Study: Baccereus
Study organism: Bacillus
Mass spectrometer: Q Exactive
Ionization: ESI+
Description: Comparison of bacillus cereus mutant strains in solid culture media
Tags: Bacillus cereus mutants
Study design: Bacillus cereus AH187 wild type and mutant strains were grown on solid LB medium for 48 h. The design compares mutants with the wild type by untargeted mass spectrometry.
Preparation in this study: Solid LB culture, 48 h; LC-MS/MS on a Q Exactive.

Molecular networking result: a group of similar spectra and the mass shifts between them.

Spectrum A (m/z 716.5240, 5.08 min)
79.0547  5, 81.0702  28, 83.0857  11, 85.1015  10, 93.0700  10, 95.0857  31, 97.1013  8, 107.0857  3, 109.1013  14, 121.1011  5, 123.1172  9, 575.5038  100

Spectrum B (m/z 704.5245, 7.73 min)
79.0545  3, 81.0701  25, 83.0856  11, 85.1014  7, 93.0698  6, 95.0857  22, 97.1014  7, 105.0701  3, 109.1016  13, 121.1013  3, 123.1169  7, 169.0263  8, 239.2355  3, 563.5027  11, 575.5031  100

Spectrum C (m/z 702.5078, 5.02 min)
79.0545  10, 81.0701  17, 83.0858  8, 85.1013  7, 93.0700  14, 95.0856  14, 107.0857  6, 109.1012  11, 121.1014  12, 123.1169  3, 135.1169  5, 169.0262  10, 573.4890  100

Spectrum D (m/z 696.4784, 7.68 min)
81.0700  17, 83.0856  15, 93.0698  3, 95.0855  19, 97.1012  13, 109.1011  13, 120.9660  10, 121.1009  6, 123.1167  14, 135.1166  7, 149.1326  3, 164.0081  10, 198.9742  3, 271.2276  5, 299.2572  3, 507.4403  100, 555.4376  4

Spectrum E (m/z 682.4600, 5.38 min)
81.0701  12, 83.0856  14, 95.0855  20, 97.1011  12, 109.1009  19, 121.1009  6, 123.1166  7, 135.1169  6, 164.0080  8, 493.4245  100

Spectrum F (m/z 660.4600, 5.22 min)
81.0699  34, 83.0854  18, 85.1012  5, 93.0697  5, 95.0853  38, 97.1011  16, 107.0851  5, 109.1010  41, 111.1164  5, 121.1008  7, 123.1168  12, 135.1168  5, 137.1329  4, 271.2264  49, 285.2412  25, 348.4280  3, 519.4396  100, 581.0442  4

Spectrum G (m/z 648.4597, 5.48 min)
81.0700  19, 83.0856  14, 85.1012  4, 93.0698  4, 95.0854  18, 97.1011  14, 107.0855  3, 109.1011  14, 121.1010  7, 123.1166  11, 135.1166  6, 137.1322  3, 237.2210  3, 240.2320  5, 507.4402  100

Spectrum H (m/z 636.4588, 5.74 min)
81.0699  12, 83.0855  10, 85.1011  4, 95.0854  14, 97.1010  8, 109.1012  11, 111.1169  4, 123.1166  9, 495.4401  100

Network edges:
G - H: 12.0009 (+C)
F - H: 24.0012 (+C2)
D - G: 48.0187 (+CH4O2)
A - G: 68.0643 (+C5H8)
D - E: 14.0184 (+CH2)
A - B: 11.9995 (+C)
B - C: 2.0168 (+H2)

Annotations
H: Level 3: PE 28:0 | C33H66NO8P | [M+H]+. Sum composition; the individual chains are not resolved.
G: Fragments are those of a phosphatidylethanolamine. Mass fits PE 29:1, C34H66NO8P, as [M+H]+.
F: Fragment formulas: 519.4396 C33H59O4+, 271.2264 C16H31O3+, 109.1010 C8H13+. PE 30:2, C35H66NO8P, [M+H]+; phosphatidylethanolamine by its class-specific fragments.
D: Level 3: PG 29:1 | C35H67O10P | [M+NH4]+.
A: [M+H]+ of PE 34:2, C39H74NO8P (rule-based lipid annotation).
E: Ion C34H69NO10P+, likely [M+NH4]+ of C34H65O10P; structure open.
B: Composition C38H75NO8P+; not identified further.
C: Assigned ions: 573.4890 C37H65O4+, 93.0700 C7H9+, 81.0701 C6H9+. Composition C38H73NO8P+; not identified further.
